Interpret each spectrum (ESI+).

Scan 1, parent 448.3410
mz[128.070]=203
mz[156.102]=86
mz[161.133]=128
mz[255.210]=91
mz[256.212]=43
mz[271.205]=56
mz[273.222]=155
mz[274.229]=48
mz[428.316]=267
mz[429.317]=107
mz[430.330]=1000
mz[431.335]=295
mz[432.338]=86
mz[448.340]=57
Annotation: The ion is C27H46NO4+. Likely class: Steroids and steroid derivatives. Estimated probability 1.00. It comes off at 4.1 min.
Annotated peaks: m/z 128.070 C6H10NO2+; m/z 156.102 C8H14NO2+; m/z 161.133 C12H17+; m/z 255.210 C19H27+; m/z 271.205 C19H27O+; m/z 273.222 C19H29O+; m/z 430.330 C27H44NO3+ (loss of H2O); m/z 448.340 precursor

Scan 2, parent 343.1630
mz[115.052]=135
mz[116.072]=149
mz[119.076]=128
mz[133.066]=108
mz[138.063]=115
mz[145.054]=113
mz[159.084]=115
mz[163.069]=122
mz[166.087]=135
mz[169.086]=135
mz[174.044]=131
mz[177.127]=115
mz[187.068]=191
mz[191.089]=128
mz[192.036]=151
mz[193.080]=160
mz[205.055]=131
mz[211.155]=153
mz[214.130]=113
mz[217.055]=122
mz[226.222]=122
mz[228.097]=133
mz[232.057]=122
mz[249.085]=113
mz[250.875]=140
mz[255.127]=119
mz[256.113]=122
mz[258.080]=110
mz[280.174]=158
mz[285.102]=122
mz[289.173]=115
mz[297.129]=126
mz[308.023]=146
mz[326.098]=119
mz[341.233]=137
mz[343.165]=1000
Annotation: Unknown. It comes off at 3.7 min.

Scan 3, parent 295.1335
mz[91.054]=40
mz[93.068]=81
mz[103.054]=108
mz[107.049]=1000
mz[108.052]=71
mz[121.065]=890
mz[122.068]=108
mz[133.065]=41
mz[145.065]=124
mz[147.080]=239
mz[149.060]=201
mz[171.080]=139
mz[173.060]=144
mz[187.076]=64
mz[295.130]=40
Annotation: Ion C19H19O3+, likely [M+H]+ of C19H18O3; structure open. Estimated probability 0.73. It comes off at 4.9 min.
Annotated peaks: m/z 91.054 C7H7+; m/z 93.068 C7H9+; m/z 103.054 C8H7+; m/z 107.049 C7H7O+; m/z 121.065 C8H9O+; m/z 133.065 C9H9O+; m/z 145.065 C10H9O+; m/z 147.080 C10H11O+; m/z 149.060 C9H9O2+; m/z 171.080 C12H11O+; m/z 173.060 C11H9O2+; m/z 295.130 precursor

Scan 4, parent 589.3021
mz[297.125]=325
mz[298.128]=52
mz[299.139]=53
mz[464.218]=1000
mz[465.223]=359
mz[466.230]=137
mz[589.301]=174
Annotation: Ion C33H41N4O6+, likely [M+H]+ of C33H40N4O6; structure open. Likely class: Tetrapyrroles and derivatives. Estimated probability 0.93. It comes off at 4.2 min.
Annotated peaks: m/z 299.139 C17H19N2O3+; m/z 466.230 C26H32N3O5+; m/z 589.301 precursor
Chance of each structure for C33H40N4O6 [M+H]+: CCC1=C(C)C(C=c2[nH]c(=Cc3[nH]c(CC4NC(=O)C(C)=C4CC)c(C)c3CCC(=O)O)c(CCC(=O)O)c2C)=NC1=O, p=0.30; none of these, p=0.70

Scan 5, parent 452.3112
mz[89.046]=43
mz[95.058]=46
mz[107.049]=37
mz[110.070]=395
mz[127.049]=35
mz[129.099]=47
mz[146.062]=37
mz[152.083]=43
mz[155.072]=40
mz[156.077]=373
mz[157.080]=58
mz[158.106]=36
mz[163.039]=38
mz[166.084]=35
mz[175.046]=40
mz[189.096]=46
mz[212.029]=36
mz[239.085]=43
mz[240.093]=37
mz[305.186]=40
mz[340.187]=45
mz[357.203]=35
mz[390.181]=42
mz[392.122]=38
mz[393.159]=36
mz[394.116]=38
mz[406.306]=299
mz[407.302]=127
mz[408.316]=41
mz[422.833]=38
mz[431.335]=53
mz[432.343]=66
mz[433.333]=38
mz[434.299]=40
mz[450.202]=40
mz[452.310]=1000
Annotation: The ion is C24H42N3O5+. Estimated probability 0.90. It comes off at 4.1 min.
Annotated peaks: m/z 107.049 C7H7O+; m/z 110.070 C5H8N3+; m/z 127.049 C5H7N2O2+; m/z 156.077 C6H10N3O2+; m/z 163.039 C9H7O3+; m/z 166.084 C9H12NO2+; m/z 212.029 C7H6N3O5+; m/z 239.085 C19H11+; m/z 305.186 C17H25N2O3+; m/z 340.187 C16H26N3O5+; m/z 406.306 C23H40N3O3+ (loss of CH2O2); m/z 434.299 C24H40N3O4+ (loss of H2O); m/z 452.310 precursor
Chance of each structure for C24H41N3O5 [M+H]+: O=C(O)CCCCCCCCCCCCCCCCC(=O)NC(Cc1cnc[nH]1)C(=O)O (in silico), p=0.11; none of these, p=0.89

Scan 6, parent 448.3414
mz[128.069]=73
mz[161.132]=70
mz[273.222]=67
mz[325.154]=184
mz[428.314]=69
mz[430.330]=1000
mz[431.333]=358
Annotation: The ion is C27H46NO4+. Likely class: Steroids and steroid derivatives. Estimated probability 1.00. It comes off at 3.9 min.
Annotated peaks: m/z 128.069 C6H10NO2+; m/z 161.132 C12H17+; m/z 273.222 C19H29O+; m/z 430.330 C27H44NO3+ (loss of H2O)

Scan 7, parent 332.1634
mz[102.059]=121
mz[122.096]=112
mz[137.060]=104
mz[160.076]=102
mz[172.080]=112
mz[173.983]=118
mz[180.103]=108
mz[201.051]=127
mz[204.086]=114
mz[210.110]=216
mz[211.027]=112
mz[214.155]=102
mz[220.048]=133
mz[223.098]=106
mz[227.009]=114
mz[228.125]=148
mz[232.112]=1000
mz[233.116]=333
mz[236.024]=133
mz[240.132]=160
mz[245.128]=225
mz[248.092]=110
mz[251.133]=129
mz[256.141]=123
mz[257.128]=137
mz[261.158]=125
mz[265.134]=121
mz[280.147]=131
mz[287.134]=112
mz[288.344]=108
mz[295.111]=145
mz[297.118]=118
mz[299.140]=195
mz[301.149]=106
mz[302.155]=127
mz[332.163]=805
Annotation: Unknown. It comes off at 3.9 min.

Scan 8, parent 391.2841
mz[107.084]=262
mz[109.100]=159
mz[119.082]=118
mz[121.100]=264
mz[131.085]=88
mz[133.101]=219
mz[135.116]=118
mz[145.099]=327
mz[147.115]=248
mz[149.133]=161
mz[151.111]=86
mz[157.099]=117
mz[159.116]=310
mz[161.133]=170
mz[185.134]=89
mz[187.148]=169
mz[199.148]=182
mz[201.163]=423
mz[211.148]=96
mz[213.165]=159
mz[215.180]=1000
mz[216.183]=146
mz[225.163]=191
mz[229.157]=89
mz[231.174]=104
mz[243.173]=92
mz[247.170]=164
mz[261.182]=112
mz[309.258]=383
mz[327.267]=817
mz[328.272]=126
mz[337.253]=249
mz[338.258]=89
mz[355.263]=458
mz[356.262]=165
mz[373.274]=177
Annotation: 12-Ketolithocholic acid, C24H38O4, [M+H]+, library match (level 2). SMILES CC(CCC(=O)O)C1CCC2C3CCC4CC(O)CCC4(C)C3CC(=O)C12C. Belongs to Lipids and lipid-like molecules > Steroids and steroid derivatives. It comes off at 5.4 min.
Annotated peaks: m/z 107.084 C8H11+; m/z 109.100 C8H13+; m/z 121.100 C9H13+; m/z 131.085 C10H11+; m/z 133.101 C10H13+; m/z 135.116 C10H15+; m/z 147.115 C11H15+; m/z 149.133 C11H17+; m/z 157.099 C12H13+; m/z 159.116 C12H15+; m/z 161.133 C12H17+; m/z 187.148 C14H19+; m/z 199.148 C15H19+; m/z 201.163 C15H21+; m/z 211.148 C16H19+; m/z 215.180 C16H23+; m/z 229.157 C16H21O+; m/z 247.170 C16H23O2+; m/z 261.182 C17H25O2+; m/z 309.258 C23H33+ (loss of CH6O4); m/z 327.267 C23H35O+ (loss of CH2O2 + H2O); m/z 337.253 C24H33O+ (loss of 3 H2O); m/z 355.263 C24H35O2+ (loss of 2 H2O); m/z 373.274 C24H37O3+ (loss of H2O)

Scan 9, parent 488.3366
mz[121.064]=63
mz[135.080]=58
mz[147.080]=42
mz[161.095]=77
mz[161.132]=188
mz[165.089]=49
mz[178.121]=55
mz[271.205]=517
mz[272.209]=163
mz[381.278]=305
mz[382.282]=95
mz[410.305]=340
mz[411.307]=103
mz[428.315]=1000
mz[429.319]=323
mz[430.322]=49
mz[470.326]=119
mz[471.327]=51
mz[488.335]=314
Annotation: The ion is C29H46NO5+. Likely class: Steroids and steroid derivatives. Estimated probability 1.00. It comes off at 4.7 min.
Annotated peaks: m/z 121.064 C8H9O+; m/z 135.080 C9H11O+; m/z 147.080 C10H11O+; m/z 161.095 C11H13O+; m/z 161.132 C12H17+; m/z 165.089 C10H13O2+; m/z 178.121 C11H16NO+; m/z 271.205 C19H27O+; m/z 381.278 C26H37O2+; m/z 410.305 C27H40NO2+ (loss of C2H6O3); m/z 428.315 C27H42NO3+ (loss of C2H4O2); m/z 470.326 C29H44NO4+ (loss of H2O); m/z 488.335 precursor

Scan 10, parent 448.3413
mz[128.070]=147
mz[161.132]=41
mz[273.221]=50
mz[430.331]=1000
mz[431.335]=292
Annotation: The ion is C27H46NO4+. Likely class: Steroids and steroid derivatives. Estimated probability 1.00. It comes off at 4.0 min.
Annotated peaks: m/z 128.070 C6H10NO2+; m/z 161.132 C12H17+; m/z 273.221 C19H29O+; m/z 430.331 C27H44NO3+ (loss of H2O)

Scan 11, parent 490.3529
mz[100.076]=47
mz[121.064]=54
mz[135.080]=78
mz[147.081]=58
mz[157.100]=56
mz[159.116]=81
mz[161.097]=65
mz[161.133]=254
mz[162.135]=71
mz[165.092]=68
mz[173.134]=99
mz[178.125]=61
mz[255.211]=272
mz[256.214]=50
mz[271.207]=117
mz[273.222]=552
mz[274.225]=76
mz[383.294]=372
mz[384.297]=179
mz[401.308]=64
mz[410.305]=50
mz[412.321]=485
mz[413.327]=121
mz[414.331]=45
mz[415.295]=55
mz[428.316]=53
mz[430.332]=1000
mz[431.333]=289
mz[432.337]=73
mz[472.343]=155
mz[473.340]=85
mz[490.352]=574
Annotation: Ion C29H48NO5+, likely [M+H]+ of C29H47NO5; structure open. Likely class: Steroids and steroid derivatives. Estimated probability 0.93. It comes off at 4.4 min.
Annotated peaks: m/z 100.076 C5H10NO+; m/z 121.064 C8H9O+; m/z 135.080 C9H11O+; m/z 147.081 C10H11O+; m/z 157.100 C12H13+; m/z 159.116 C12H15+; m/z 161.133 C12H17+; m/z 255.211 C19H27+; m/z 273.222 C19H29O+; m/z 383.294 C26H39O2+; m/z 410.305 C27H40NO2+ (loss of C2H8O3); m/z 412.321 C27H42NO2+ (loss of C2H6O3); m/z 428.316 C27H42NO3+ (loss of C2H6O2); m/z 430.332 C27H44NO3+ (loss of C2H4O2); m/z 472.343 C29H46NO4+ (loss of H2O); m/z 490.352 precursor
Chance of each structure for C29H47NO5 [M+H]+: CC(=O)OC1CC(CO)CNC12OC1CC3C4CCC5CC(O)CCC5(C)C4CCC3(C)C1C2C (in silico), p=0.15; CC(=O)OC1CCC2(C)C(CCC3C2CCC2(C)C3CC3OC4(NCC(CO)CC4O)C(C)C32)C1 (in silico), p=0.03; none of these, p=0.82

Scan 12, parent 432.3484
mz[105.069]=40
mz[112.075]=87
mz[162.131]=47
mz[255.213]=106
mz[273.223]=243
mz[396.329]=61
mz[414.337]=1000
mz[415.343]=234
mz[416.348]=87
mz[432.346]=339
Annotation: Ion C27H46NO3+, likely [M+H]+ of C27H45NO3; structure open. Likely class: Steroids and steroid derivatives. Estimated probability 0.94. It comes off at 4.3 min.
Annotated peaks: m/z 105.069 C8H9+; m/z 112.075 C6H10NO+; m/z 414.337 C27H44NO2+ (loss of H2O); m/z 432.346 precursor
Chance of each structure for C27H45NO3 [M+H]+: CC1CNC2(OC3CC4C5CCC6CC(O)CCC6(C)C5CCC4(C)C3C2C)C(O)C1, p=0.09; CC1CNC2C(C)C3C(CC4C5CCC6CC(O)CCC6(C)C5CCC43C)OC2(O)C1, p=0.04; CC1CNC2(CC1O)OC1CC3C4CCC5CC(O)CCC5(C)C4CCC3(C)C1C2C, p=0.04; none of these, p=0.83

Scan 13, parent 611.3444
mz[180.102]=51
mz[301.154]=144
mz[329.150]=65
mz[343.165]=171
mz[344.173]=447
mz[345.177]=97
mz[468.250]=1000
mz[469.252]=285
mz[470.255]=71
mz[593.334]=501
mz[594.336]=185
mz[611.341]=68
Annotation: Ion C33H47N4O7+, likely [M+H]+ of C33H46N4O7; structure open. Likely class: Tetrapyrroles and derivatives. Estimated probability 0.99. It comes off at 3.7 min.
Annotated peaks: m/z 180.102 C10H14NO2+; m/z 301.154 C17H21N2O3+; m/z 344.173 C22H22N3O+; m/z 593.334 C33H45N4O6+ (loss of H2O); m/z 611.341 precursor
Chance of each structure for C33H46N4O7 [M+H]+: CCC1C(C=C2NC(Cc3[nH]c(CC4NC(=O)C(C(C)O)=C4C)c(C)c3CCC(=O)O)=C(CCC(=O)O)C2C)NC(=O)C1C, p=0.06; CC=C1C(O)NC(Cc2[nH]c(C=c3[nH]c(=C(O)C4NC(=O)C(C)C4CC)c(C)c3CCC(=O)O)c(CCC(=O)O)c2C)C1C, p=0.06; none of these, p=0.88

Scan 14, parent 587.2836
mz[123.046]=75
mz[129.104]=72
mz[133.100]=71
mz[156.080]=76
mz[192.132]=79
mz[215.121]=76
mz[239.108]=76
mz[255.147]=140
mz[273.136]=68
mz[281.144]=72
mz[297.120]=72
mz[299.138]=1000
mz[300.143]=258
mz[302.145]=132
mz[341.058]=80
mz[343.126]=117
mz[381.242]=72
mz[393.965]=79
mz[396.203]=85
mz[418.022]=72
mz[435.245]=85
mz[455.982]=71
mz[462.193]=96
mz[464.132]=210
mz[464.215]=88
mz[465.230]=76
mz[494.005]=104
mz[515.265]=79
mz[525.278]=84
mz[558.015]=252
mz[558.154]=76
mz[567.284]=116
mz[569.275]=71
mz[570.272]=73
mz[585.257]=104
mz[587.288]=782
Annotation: Ion C31H36FN8O3+; neutral C31H35FN8O3, RDBE 18; structure open. It comes off at 4.8 min.
Annotated peaks: m/z 123.046 C4H8FO3+; m/z 133.100 C10H13+; m/z 215.121 C15H16F+; m/z 239.108 C13H16FO3+; m/z 567.284 C31H35N8O3+ (loss of HF); m/z 569.275 C31H34FN8O2+ (loss of H2O); m/z 587.288 precursor

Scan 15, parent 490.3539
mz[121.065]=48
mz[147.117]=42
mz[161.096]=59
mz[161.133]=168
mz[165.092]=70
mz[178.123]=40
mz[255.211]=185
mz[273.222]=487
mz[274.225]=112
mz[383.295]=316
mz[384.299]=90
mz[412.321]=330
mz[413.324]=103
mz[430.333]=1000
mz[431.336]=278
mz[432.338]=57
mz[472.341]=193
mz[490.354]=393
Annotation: Ion C29H48NO5+, likely [M+H]+ of C29H47NO5; structure open. Likely class: Steroids and steroid derivatives. Estimated probability 0.94. It comes off at 4.5 min.
Annotated peaks: m/z 121.065 C8H9O+; m/z 147.117 C11H15+; m/z 161.096 C11H13O+; m/z 161.133 C12H17+; m/z 165.092 C10H13O2+; m/z 178.123 C11H16NO+; m/z 255.211 C19H27+; m/z 273.222 C19H29O+; m/z 383.295 C26H39O2+; m/z 412.321 C27H42NO2+ (loss of C2H6O3); m/z 430.333 C27H44NO3+ (loss of C2H4O2); m/z 472.341 C29H46NO4+ (loss of H2O); m/z 490.354 precursor
Chance of each structure for C29H47NO5 [M+H]+: CC(=O)OC1CC(CO)CNC12OC1CC3C4CCC5CC(O)CCC5(C)C4CCC3(C)C1C2C (in silico), p=0.15; CC(=O)OC1CCC2(C)C(CCC3C2CCC2(C)C3CC3OC4(NCC(CO)CC4O)C(C)C32)C1 (in silico), p=0.03; none of these, p=0.82

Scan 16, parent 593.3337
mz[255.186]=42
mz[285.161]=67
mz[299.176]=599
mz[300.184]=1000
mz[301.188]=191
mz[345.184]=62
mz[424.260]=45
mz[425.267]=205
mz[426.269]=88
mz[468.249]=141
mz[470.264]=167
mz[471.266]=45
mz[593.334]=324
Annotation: Ion C33H45N4O6+, likely [M+H]+ of C33H44N4O6; structure open. Likely class: Tetrapyrroles and derivatives. Estimated probability 0.96. It comes off at 4.0 min.
Annotated peaks: m/z 255.186 C17H23N2+; m/z 285.161 C22H21+; m/z 345.184 C24H25O2+; m/z 593.334 precursor
Chance of each structure for C33H44N4O6 [M+H]+: Urobilinogen, CCC1=C(C)C(Cc2[nH]c(Cc3[nH]c(CC4NC(=O)C(C)=C4CC)c(C)c3CCC(=O)O)c(CCC(=O)O)c2C)NC1=O, p=0.49; CCC=C(C)C(Cc1[nH]c(C=C2N=C(CC3NC(=O)C(C)=C3CC)C(C)=C2CCC(=O)O)c(CCC(=O)O)c1C)NC=O, p=0.04; none of these, p=0.47

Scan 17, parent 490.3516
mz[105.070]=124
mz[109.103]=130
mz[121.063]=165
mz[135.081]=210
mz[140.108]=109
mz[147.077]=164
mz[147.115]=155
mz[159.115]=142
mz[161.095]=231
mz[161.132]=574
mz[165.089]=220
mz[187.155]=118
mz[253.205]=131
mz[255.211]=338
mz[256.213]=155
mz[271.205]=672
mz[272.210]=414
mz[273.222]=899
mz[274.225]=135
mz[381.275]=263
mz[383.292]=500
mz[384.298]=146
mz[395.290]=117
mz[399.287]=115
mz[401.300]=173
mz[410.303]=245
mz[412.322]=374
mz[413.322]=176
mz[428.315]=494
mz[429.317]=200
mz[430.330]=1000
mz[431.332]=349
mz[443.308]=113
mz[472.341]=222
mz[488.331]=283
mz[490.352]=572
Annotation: The ion is C29H48NO5+. Likely class: Steroids and steroid derivatives. Estimated probability 0.99. It comes off at 4.6 min.
Annotated peaks: m/z 105.070 C8H9+; m/z 121.063 C8H9O+; m/z 135.081 C9H11O+; m/z 140.108 C8H14NO+; m/z 159.115 C12H15+; m/z 161.095 C11H13O+; m/z 161.132 C12H17+; m/z 165.089 C10H13O2+; m/z 255.211 C19H27+; m/z 271.205 C19H27O+; m/z 273.222 C19H29O+; m/z 381.275 C26H37O2+; m/z 383.292 C26H39O2+; m/z 395.290 C27H39O2+ (loss of C2H9NO3); m/z 399.287 C26H39O3+ (loss of C3H9NO2); m/z 401.300 C26H41O3+ (loss of C3H7NO2); m/z 410.303 C27H40NO2+ (loss of C2H8O3); m/z 412.322 C27H42NO2+ (loss of C2H6O3); m/z 413.322 C24H45O5+ (loss of C5H3N); m/z 428.315 C27H42NO3+ (loss of C2H6O2); m/z 430.330 C27H44NO3+ (loss of C2H4O2); m/z 472.341 C29H46NO4+ (loss of H2O); m/z 490.352 precursor

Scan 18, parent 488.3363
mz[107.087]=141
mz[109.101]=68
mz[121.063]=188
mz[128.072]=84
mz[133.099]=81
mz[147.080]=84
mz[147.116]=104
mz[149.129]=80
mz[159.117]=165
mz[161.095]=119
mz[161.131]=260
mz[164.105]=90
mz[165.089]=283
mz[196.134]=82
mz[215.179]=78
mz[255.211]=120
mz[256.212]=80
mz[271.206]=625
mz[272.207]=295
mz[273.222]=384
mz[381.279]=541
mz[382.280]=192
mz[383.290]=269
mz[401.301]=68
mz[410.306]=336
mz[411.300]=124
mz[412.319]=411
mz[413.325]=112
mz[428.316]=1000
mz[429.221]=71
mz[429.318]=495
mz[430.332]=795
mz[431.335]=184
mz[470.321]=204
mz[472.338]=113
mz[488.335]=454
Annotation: Ion C29H46NO5+, likely [M+H]+ of C29H45NO5; structure open. Likely class: Steroids and steroid derivatives. Estimated probability 0.91. It comes off at 4.7 min.
Annotated peaks: m/z 109.101 C8H13+; m/z 121.063 C8H9O+; m/z 147.080 C10H11O+; m/z 147.116 C11H15+; m/z 159.117 C12H15+; m/z 161.095 C11H13O+; m/z 161.131 C12H17+; m/z 164.105 C10H14NO+; m/z 165.089 C10H13O2+; m/z 196.134 C11H18NO2+; m/z 215.179 C16H23+; m/z 255.211 C19H27+; m/z 271.206 C19H27O+; m/z 273.222 C19H29O+; m/z 381.279 C26H37O2+; m/z 383.290 C26H39O2+; m/z 401.301 C26H41O3+ (loss of C3H5NO2); m/z 410.306 C27H40NO2+ (loss of C2H6O3); m/z 412.319 C27H42NO2+ (loss of C2H4O3); m/z 428.316 C27H42NO3+ (loss of C2H4O2); m/z 430.332 C27H44NO3+ (loss of C2H2O2); m/z 470.321 C29H44NO4+ (loss of H2O); m/z 488.335 precursor
Chance of each structure for C29H45NO5 [M+H]+: CC(=O)OC1CCC2(C)C(CCC3C2CCC2(C)C3CC3OC4(OCC(C)CC4=NO)C(C)C32)C1, p=0.17; CC(=O)OC1CCC2(C)C(CCC3C2CCC2(C)C3CC3OC4(CC(C)CO4)C(=NO)C(C)C32)C1, p=0.05; none of these, p=0.78

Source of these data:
Source: Homo sapiens
Instrument: maXis
Run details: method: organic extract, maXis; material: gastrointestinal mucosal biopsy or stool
Project: Human dataset
Accession: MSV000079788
